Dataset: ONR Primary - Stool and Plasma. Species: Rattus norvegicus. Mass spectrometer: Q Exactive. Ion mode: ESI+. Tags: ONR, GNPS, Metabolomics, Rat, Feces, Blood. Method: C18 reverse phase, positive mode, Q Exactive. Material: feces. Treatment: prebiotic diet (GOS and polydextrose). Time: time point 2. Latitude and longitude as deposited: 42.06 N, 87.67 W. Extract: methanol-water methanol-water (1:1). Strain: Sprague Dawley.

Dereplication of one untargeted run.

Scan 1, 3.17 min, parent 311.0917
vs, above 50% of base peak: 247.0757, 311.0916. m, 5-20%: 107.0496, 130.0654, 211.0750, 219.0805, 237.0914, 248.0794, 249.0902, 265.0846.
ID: Likely formula C18H14O5 ([M+H]+, ion C18H15O5+).
Peak assignments: 311.0916 = C18H15O5+ precursor; 247.0757 = C17H11O2+ (loss of CH2O2 + H2O); 237.0914 = C16H13O2+ (loss of C2H2O3); 219.0805 = C16H11O+ (loss of C2H4O4); 211.0750 = C14H11O2+; 107.0496 = C7H7O+

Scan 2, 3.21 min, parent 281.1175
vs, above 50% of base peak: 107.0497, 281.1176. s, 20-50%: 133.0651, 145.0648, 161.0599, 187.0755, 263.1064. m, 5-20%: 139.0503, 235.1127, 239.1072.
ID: The ion is C18H17O3+.
Peak assignments: 281.1176 = C18H17O3+ precursor; 263.1064 = C18H15O2+ (loss of H2O); 239.1072 = C16H15O2+ (loss of C2H2O); 235.1127 = C17H15O+ (loss of CH2O2); 187.0755 = C12H11O2+ (loss of C6H6O); 161.0599 = C10H9O2+; 145.0648 = C10H9O+; 133.0651 = C9H9O+; 107.0497 = C7H7O+

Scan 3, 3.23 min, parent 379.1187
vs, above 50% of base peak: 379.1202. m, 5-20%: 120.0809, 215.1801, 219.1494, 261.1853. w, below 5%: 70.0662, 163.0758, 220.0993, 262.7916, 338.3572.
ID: Unassigned.

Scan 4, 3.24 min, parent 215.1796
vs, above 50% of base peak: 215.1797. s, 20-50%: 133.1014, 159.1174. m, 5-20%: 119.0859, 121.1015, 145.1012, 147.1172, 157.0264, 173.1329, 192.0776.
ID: The ion is C16H23+.
Peak assignments: 215.1797 = C16H23+ precursor; 173.1329 = C13H17+ (loss of C3H6); 159.1174 = C12H15+ (loss of C4H8); 147.1172 = C11H15+ (loss of C5H8); 145.1012 = C11H13+ (loss of C5H10); 133.1014 = C10H13+ (loss of C6H10); 121.1015 = C9H13+ (loss of C7H10); 119.0859 = C9H11+ (loss of C7H12)

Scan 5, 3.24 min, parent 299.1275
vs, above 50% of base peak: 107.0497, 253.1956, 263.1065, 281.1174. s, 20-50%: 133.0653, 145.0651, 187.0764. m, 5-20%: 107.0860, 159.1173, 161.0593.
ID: The ion is C18H19O4+.
Peak assignments: 281.1174 = C18H17O3+ (loss of H2O); 263.1065 = C18H15O2+ (loss of 2 H2O); 187.0764 = C12H11O2+; 161.0593 = C10H9O2+; 159.1173 = C12H15+; 145.0651 = C10H9O+; 133.0653 = C9H9O+; 107.0860 = C8H11+; 107.0497 = C7H7O+

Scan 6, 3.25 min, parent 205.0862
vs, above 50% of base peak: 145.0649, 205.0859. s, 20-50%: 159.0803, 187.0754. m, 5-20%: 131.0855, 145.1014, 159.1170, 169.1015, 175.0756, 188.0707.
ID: The ion is C12H13O3+.
Peak assignments: 205.0859 = C12H13O3+ precursor; 187.0754 = C12H11O2+ (loss of H2O); 175.0756 = C11H11O2+ (loss of CH2O); 159.0803 = C11H11O+ (loss of CH2O2); 145.0649 = C10H9O+ (loss of C2H4O2); 131.0855 = C10H11+ (loss of C2H2O3)

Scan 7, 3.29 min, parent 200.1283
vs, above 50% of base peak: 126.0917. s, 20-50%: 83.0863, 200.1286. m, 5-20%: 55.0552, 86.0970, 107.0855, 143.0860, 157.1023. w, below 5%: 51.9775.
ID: Likely formula C10H17NO3 ([M+H]+, ion C10H18NO3+).
Peak assignments: 200.1286 = C10H18NO3+ precursor; 126.0917 = C7H12NO+ (loss of C3H6O2); 107.0855 = C8H11+ (loss of C2H7NO3); 86.0970 = C5H12N+; 83.0863 = C6H11+; 55.0552 = C4H7+

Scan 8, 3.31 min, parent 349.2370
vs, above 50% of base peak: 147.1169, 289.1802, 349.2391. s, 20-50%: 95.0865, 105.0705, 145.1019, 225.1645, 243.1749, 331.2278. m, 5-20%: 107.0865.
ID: The ion is C21H33O4+.
Peak assignments: 349.2391 = C21H33O4+ precursor; 331.2278 = C21H31O3+ (loss of H2O); 289.1802 = C18H25O3+ (loss of C3H8O); 243.1749 = C17H23O+; 147.1169 = C11H15+; 145.1019 = C11H13+; 107.0865 = C8H11+; 105.0705 = C8H9+; 95.0865 = C7H11+

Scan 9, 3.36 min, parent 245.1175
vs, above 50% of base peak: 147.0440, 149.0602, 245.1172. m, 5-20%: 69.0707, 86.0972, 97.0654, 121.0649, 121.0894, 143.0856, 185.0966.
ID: Formula only (level 4): ion C15H17O3+; adduct uncertain.
Peak assignments: 245.1172 = C15H17O3+ precursor; 185.0966 = C13H13O+ (loss of C2H4O2); 149.0602 = C9H9O2+ (loss of C6H8O); 147.0440 = C9H7O2+ (loss of C6H10O); 143.0856 = C11H11+; 121.0649 = C8H9O+; 97.0654 = C6H9O+; 69.0707 = C5H9+

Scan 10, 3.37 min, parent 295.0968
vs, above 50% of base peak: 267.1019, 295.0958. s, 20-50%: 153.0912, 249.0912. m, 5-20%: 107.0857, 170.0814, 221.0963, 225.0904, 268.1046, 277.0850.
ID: The ion is C18H15O4+.
Peak assignments: 295.0958 = C18H15O4+ precursor; 267.1019 = C17H15O3+ (loss of CO); 249.0912 = C17H13O2+ (loss of CH2O2); 221.0963 = C16H13O+ (loss of C2H2O3)

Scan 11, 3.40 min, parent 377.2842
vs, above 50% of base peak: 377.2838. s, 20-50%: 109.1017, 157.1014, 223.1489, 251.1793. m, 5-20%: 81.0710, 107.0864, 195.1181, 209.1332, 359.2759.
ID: The ion is C27H37O+.
Peak assignments: 377.2838 = C27H37O+ precursor; 251.1793 = C19H23+; 223.1489 = C17H19+; 209.1332 = C16H17+; 195.1181 = C15H15+; 157.1014 = C12H13+; 109.1017 = C8H13+; 107.0864 = C8H11+; 81.0710 = C6H9+

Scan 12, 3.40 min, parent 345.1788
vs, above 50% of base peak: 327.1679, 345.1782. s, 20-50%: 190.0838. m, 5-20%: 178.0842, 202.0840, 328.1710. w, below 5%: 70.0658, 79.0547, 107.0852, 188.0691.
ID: No confident match or formula.

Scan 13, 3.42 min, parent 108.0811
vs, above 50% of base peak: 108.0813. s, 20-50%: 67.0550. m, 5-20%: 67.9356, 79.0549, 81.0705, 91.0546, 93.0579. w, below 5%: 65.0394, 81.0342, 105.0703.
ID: The ion is C7H10N+.
Peak assignments: 108.0813 = C7H10N+ precursor; 93.0579 = C6H7N+•; 91.0546 = C7H7+ (loss of NH3); 81.0705 = C6H9+ (loss of HCN); 79.0549 = C6H7+ (loss of CH3N); 67.0550 = C5H7+ (loss of C2H3N); 65.0394 = C5H5+ (loss of C2H5N)

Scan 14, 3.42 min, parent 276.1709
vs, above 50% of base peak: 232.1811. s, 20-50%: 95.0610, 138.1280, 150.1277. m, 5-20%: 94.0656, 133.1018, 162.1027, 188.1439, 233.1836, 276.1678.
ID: The ion is C15H22N3O2+.
Structure candidates for C15H21N3O2 [M+H]+, most likely first: 12% CCCCCc1cccn1C(Cc1cnc[nH]1)C(=O)O (in silico); 88% other
Peak assignments: 232.1811 = C14H22N3+ (loss of CO2); 188.1439 = C13H18N+ (loss of C2H4N2O2); 162.1027 = C9H12N3+; 150.1277 = C10H16N+; 138.1280 = C9H16N+; 133.1018 = C10H13+; 95.0610 = C5H7N2+; 94.0656 = C6H8N+

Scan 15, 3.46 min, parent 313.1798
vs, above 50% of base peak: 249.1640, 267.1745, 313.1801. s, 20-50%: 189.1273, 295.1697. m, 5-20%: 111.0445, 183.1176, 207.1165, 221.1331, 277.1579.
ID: The ion is C20H25O3+.
Peak assignments: 313.1801 = C20H25O3+ precursor; 295.1697 = C20H23O2+ (loss of H2O); 267.1745 = C19H23O+ (loss of CH2O2); 249.1640 = C19H21+ (loss of CH2O2 + H2O); 221.1331 = C17H17+ (loss of C3H8O3); 207.1165 = C16H15+; 189.1273 = C13H17O+; 183.1176 = C14H15+; 111.0445 = C6H7O2+

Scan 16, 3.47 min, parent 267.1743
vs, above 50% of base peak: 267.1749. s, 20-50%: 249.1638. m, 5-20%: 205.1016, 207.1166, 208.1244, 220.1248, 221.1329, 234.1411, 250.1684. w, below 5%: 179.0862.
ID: The ion is C19H23O+.
Peak assignments: 267.1749 = C19H23O+ precursor; 249.1638 = C19H21+ (loss of H2O); 234.1411 = C18H18+•; 221.1329 = C17H17+ (loss of C2H6O); 220.1248 = C17H16+•; 208.1244 = C16H16+•; 207.1166 = C16H15+ (loss of C3H8O); 205.1016 = C16H13+ (loss of C3H10O); 179.0862 = C14H11+ (loss of C5H12O)

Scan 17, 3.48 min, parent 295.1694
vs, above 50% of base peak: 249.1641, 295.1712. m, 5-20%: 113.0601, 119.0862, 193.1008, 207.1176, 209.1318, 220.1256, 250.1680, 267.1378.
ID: The ion is C20H23O2+. Co-elutes with 15, which gives this ion as a fragment: possibly formed in the source.
Peak assignments: 295.1712 = C20H23O2+ precursor; 267.1378 = C18H19O2+ (loss of C2H4); 249.1641 = C19H21+ (loss of CH2O2); 207.1176 = C16H15+ (loss of C4H8O2); 193.1008 = C15H13+; 119.0862 = C9H11+; 113.0601 = C6H9O2+

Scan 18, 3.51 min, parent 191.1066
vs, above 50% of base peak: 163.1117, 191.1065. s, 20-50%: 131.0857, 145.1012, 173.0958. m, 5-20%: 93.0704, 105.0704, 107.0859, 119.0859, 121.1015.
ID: The ion is C12H15O2+.
Peak assignments: 191.1065 = C12H15O2+ precursor; 173.0958 = C12H13O+ (loss of H2O); 163.1117 = C11H15O+ (loss of CO); 145.1012 = C11H13+ (loss of CH2O2); 131.0857 = C10H11+ (loss of C2H4O2); 121.1015 = C9H13+ (loss of C3H2O2); 119.0859 = C9H11+ (loss of C3H4O2); 107.0859 = C8H11+ (loss of C4H4O2); 105.0704 = C8H9+ (loss of C4H6O2); 93.0704 = C7H9+ (loss of C5H6O2)

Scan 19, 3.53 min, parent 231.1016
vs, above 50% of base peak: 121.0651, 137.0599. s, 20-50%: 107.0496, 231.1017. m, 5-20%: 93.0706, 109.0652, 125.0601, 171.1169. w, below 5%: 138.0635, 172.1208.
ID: Neutral formula C14H14O3 ([M+H]+); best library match Dihydroresveratrol, SMILES Oc1ccc(CCc2cc(O)cc(O)c2)cc1.
Peak assignments: 231.1017 = C14H15O3+ precursor; 137.0599 = C8H9O2+ (loss of C6H6O); 125.0601 = C7H9O2+; 121.0651 = C8H9O+; 109.0652 = C7H9O+; 107.0496 = C7H7O+ hydroxybenzyl; 93.0706 = C7H9+

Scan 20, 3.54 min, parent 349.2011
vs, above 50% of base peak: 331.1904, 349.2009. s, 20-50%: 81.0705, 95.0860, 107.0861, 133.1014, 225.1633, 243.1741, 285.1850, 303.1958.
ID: Likely formula C20H28O5 ([M+H]+, ion C20H29O5+).
Peak assignments: 349.2009 = C20H29O5+ precursor; 331.1904 = C20H27O4+ (loss of H2O); 303.1958 = C19H27O3+ (loss of CH2O2); 285.1850 = C19H25O2+ (loss of CH2O2 + H2O); 243.1741 = C17H23O+; 225.1633 = C17H21+; 133.1014 = C10H13+; 107.0861 = C8H11+; 95.0860 = C7H11+; 81.0705 = C6H9+

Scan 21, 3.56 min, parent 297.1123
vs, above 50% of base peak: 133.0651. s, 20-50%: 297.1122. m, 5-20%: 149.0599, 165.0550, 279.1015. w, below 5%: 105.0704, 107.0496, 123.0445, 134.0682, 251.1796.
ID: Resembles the [M+H-H2O]+ spectrum of Enterolactone (O=C1OCC(Cc2cccc(O)c2)C1Cc1cccc(O)c1, m/z 281.1172); the precursor differs by +O. That gives C18H17O4+. Most simply an extra oxygen (hydroxylated or oxidized form), position undetermined. The formula is firmer than the structure.
Peak assignments: 297.1122 = C18H17O4+ precursor; 279.1015 = C18H15O3+ (loss of H2O); 165.0550 = C9H9O3+; 149.0599 = C9H9O2+; 133.0651 = C9H9O+; 123.0445 = C7H7O2+; 107.0496 = C7H7O+; 105.0704 = C8H9+

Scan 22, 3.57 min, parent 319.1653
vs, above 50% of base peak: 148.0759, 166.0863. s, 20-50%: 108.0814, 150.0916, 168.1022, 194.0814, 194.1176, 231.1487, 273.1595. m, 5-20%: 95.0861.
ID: Likely formula C17H22N2O4 ([M+H]+, ion C17H23N2O4+).
Peak assignments: 273.1595 = C16H21N2O2+ (loss of CH2O2); 231.1487 = C14H19N2O+ (loss of C3H4O3); 194.1176 = C11H16NO2+; 194.0814 = C10H12NO3+; 168.1022 = C9H14NO2+; 166.0863 = C9H12NO2+; 150.0916 = C9H12NO+; 148.0759 = C9H10NO+; 108.0814 = C7H10N+; 95.0861 = C7H11+

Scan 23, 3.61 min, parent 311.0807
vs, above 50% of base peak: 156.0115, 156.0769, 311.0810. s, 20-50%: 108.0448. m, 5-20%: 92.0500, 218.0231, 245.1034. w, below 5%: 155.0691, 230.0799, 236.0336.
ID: C12H14N4O4S, seen as [M+H]+. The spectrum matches Sulfadimethoxine, COc1cc(NS(=O)(=O)c2ccc(N)cc2)nc(OC)n1 (MSI level 2). Alternative with the same formula: Sulfadoxine (COc1ncnc(NS(=O)(=O)c2ccc(N)cc2)c1OC).
Peak assignments: 311.0810 = C12H15N4O4S+ precursor; 245.1034 = C12H13N4O2+ (loss of H2O2S); 218.0231 = C6H8N3O4S+ (loss of C6H7N); 156.0769 = C6H10N3O2+; 156.0115 = C6H6NO2S+; 108.0448 = C6H6NO+; 92.0500 = C6H6N+

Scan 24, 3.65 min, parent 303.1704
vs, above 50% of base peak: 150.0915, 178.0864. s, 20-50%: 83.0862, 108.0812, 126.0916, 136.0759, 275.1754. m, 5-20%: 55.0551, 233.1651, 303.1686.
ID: The ion is C17H23N2O3+.
Peak assignments: 303.1686 = C17H23N2O3+ precursor; 275.1754 = C16H23N2O2+ (loss of CO); 233.1651 = C14H21N2O+ (loss of C3H2O2); 178.0864 = C10H12NO2+; 150.0915 = C9H12NO+; 136.0759 = C8H10NO+; 126.0916 = C7H12NO+; 108.0812 = C7H10N+; 83.0862 = C6H11+; 55.0551 = C4H7+

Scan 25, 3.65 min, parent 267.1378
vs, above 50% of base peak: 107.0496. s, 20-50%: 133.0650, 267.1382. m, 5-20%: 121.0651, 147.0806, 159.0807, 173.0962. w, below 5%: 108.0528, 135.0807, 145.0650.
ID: The ion is C18H19O2+.
Peak assignments: 267.1382 = C18H19O2+ precursor; 173.0962 = C12H13O+ (loss of C6H6O); 159.0807 = C11H11O+; 147.0806 = C10H11O+; 133.0650 = C9H9O+; 121.0651 = C8H9O+; 107.0496 = C7H7O+

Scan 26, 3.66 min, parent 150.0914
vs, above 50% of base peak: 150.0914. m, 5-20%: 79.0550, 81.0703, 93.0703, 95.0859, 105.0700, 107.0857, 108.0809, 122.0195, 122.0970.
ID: The ion is C9H12NO+. May be an in-source fragment.
Peak assignments: 150.0914 = C9H12NO+ precursor; 122.0970 = C8H12N+ (loss of CO); 108.0809 = C7H10N+ (loss of C2H2O); 107.0857 = C8H11+ (loss of HNCO); 105.0700 = C8H9+ (loss of CH3NO); 95.0859 = C7H11+ (loss of C2HNO); 93.0703 = C7H9+ (loss of C2H3NO); 81.0703 = C6H9+ (loss of C3H3NO); 79.0550 = C6H7+ (loss of C3H5NO)

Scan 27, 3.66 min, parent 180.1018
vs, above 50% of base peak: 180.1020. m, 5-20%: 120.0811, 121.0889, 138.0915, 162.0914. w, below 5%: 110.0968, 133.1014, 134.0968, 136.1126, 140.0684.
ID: The ion is C10H14NO2+.
Peak assignments: 180.1020 = C10H14NO2+ precursor; 162.0914 = C10H12NO+ (loss of H2O); 138.0915 = C8H12NO+ (loss of C2H2O); 136.1126 = C9H14N+ (loss of CO2); 134.0968 = C9H12N+ (loss of CH2O2); 121.0889 = C8H11N+•; 120.0811 = C8H10N+ (loss of C2H4O2); 110.0968 = C7H12N+ (loss of C3H2O2)

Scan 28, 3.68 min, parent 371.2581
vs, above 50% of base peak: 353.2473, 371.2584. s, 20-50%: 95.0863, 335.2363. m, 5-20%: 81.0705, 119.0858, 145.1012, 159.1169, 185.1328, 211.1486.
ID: The ion is C24H35O3+.
Peak assignments: 371.2584 = C24H35O3+ precursor; 353.2473 = C24H33O2+ (loss of H2O); 335.2363 = C24H31O+ (loss of 2 H2O); 211.1486 = C16H19+; 185.1328 = C14H17+; 159.1169 = C12H15+; 145.1012 = C11H13+; 119.0858 = C9H11+; 95.0863 = C7H11+; 81.0705 = C6H9+

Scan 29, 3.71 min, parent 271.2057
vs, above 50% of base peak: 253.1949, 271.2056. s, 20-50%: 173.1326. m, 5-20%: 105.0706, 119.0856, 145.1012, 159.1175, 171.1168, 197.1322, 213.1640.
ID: The ion is C19H27O+. Likely class: Steroids and steroid derivatives.
Peak assignments: 271.2056 = C19H27O+ precursor; 253.1949 = C19H25+ (loss of H2O); 213.1640 = C16H21+ (loss of C3H6O); 197.1322 = C15H17+ (loss of C4H10O); 173.1326 = C13H17+ (loss of C6H10O); 171.1168 = C13H15+; 159.1175 = C12H15+; 145.1012 = C11H13+; 119.0856 = C9H11+; 105.0706 = C8H9+

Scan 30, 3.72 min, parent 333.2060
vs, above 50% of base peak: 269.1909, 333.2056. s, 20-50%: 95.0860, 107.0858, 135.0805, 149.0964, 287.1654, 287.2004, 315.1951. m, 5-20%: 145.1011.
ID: The ion is C20H29O4+.
Peak assignments: 333.2056 = C20H29O4+ precursor; 315.1951 = C20H27O3+ (loss of H2O); 287.2004 = C19H27O2+ (loss of CH2O2); 287.1654 = C18H23O3+ (loss of C2H6O); 269.1909 = C19H25O+ (loss of CH2O2 + H2O); 149.0964 = C10H13O+; 145.1011 = C11H13+; 135.0805 = C9H11O+; 107.0858 = C8H11+; 95.0860 = C7H11+

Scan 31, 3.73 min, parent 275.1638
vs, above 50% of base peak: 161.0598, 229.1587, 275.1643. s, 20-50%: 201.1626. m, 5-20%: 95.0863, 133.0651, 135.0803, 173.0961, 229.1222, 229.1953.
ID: The ion is C17H23O3+.
Peak assignments: 275.1643 = C17H23O3+ precursor; 229.1587 = C16H21O+ (loss of CH2O2); 229.1222 = C15H17O2+ (loss of C2H6O); 173.0961 = C12H13O+; 161.0598 = C10H9O2+; 135.0803 = C9H11O+; 133.0651 = C9H9O+; 95.0863 = C7H11+

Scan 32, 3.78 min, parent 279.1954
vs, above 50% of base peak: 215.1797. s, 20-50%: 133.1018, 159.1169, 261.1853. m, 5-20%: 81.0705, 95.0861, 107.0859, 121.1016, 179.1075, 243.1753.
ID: Likely formula C17H26O3 ([M+H]+, ion C17H27O3+).
Peak assignments: 261.1853 = C17H25O2+ (loss of H2O); 243.1753 = C17H23O+ (loss of 2 H2O); 215.1797 = C16H23+ (loss of CH2O2 + H2O); 179.1075 = C11H15O2+; 159.1169 = C12H15+; 133.1018 = C10H13+; 121.1016 = C9H13+; 107.0859 = C8H11+; 95.0861 = C7H11+; 81.0705 = C6H9+

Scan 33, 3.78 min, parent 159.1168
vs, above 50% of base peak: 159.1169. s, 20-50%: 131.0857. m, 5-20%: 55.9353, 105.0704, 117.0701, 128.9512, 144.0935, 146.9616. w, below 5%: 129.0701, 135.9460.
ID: The ion is C12H15+.
Structure candidates for C12H16O [M+H-H2O]+, most likely first: 9% 4,6-dimethyl-1,2,3,4-tetrahydronaphthalen-1-ol, Cc1ccc2c(c1)C(C)CCC2O; 9% 1,6-dimethyl-3,4-dihydro-2H-naphthalen-1-ol, Cc1ccc2c(c1)CCCC2(C)O; 5% 4,5-dimethyl-1,2,3,4-tetrahydronaphthalen-1-ol, Cc1cccc2c1C(C)CCC2O; 3% 2,2,5-trimethyl-1,3-dihydroinden-1-ol, Cc1ccc2c(c1)CC(C)(C)C2O; 74% other
Peak assignments: 159.1169 = C12H15+ precursor; 144.0935 = C11H12+•; 131.0857 = C10H11+ (loss of C2H4); 129.0701 = C10H9+ (loss of C2H6); 117.0701 = C9H9+ (loss of C3H6); 105.0704 = C8H9+ (loss of C4H6)

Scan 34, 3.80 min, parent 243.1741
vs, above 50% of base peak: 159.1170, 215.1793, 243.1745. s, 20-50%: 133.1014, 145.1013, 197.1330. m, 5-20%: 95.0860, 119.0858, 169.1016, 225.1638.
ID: The ion is C17H23O+.
Peak assignments: 243.1745 = C17H23O+ precursor; 225.1638 = C17H21+ (loss of H2O); 215.1793 = C16H23+ (loss of CO); 197.1330 = C15H17+ (loss of C2H6O); 169.1016 = C13H13+ (loss of C4H10O); 159.1170 = C12H15+ (loss of C5H8O); 145.1013 = C11H13+ (loss of C6H10O); 133.1014 = C10H13+; 119.0858 = C9H11+; 95.0860 = C7H11+

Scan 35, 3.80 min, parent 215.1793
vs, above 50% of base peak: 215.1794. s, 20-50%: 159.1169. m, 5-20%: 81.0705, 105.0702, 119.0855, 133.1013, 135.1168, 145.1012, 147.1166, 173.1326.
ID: The ion is C16H23+.
Peak assignments: 215.1794 = C16H23+ precursor; 173.1326 = C13H17+ (loss of C3H6); 159.1169 = C12H15+ (loss of C4H8); 147.1166 = C11H15+ (loss of C5H8); 145.1012 = C11H13+ (loss of C5H10); 135.1168 = C10H15+ (loss of C6H8); 133.1013 = C10H13+ (loss of C6H10); 119.0855 = C9H11+ (loss of C7H12); 105.0702 = C8H9+; 81.0705 = C6H9+

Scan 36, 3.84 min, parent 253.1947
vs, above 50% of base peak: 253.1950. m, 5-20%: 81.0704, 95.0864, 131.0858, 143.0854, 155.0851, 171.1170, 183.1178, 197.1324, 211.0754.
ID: The ion is C19H25+.
Structure candidates, most likely first: 11% Dehydroepiandrosterone, CC12CCC3C(CC=C4CC(O)CCC43C)C1CCC2=O as [M+H-2H2O]+; 5% C=C1CCCC2(C)c3ccc(C(C)C)cc3C(O)CC12 as [M+H-H2O]+; 5% C=CC1(C)C=C2CCC3C(=C)C(O)CCC3(C)C2CC1O as [M+H-2H2O]+; 79% other
Peak assignments: 253.1950 = C19H25+ precursor; 197.1324 = C15H17+ (loss of C4H8); 183.1178 = C14H15+ (loss of C5H10); 171.1170 = C13H15+ (loss of C6H10); 155.0851 = C12H11+ (loss of C7H14); 143.0854 = C11H11+; 131.0858 = C10H11+; 95.0864 = C7H11+; 81.0704 = C6H9+

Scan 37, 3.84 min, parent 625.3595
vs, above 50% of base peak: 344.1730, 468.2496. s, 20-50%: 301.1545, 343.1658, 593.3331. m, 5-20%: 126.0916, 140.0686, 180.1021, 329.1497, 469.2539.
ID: Likely formula C34H48N4O7 ([M+H]+, ion C34H49N4O7+). Likely class: Tetrapyrroles and derivatives.
Peak assignments: 593.3331 = C33H45N4O6+ (loss of CH4O); 468.2496 = C26H34N3O5+; 344.1730 = C19H24N2O4+•; 343.1658 = C19H23N2O4+; 329.1497 = C18H21N2O4+; 301.1545 = C17H21N2O3+; 180.1021 = C10H14NO2+; 140.0686 = C5H8N4O+•; 126.0916 = C7H12NO+

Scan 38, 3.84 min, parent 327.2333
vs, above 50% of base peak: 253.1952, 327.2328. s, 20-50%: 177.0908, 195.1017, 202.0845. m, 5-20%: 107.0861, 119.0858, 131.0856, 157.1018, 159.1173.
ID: The ion is C22H31O2+.
Peak assignments: 327.2328 = C22H31O2+ precursor; 253.1952 = C19H25+ (loss of C3H6O2); 177.0908 = C11H13O2+; 159.1173 = C12H15+; 157.1018 = C12H13+; 131.0856 = C10H11+; 119.0858 = C9H11+; 107.0861 = C8H11+
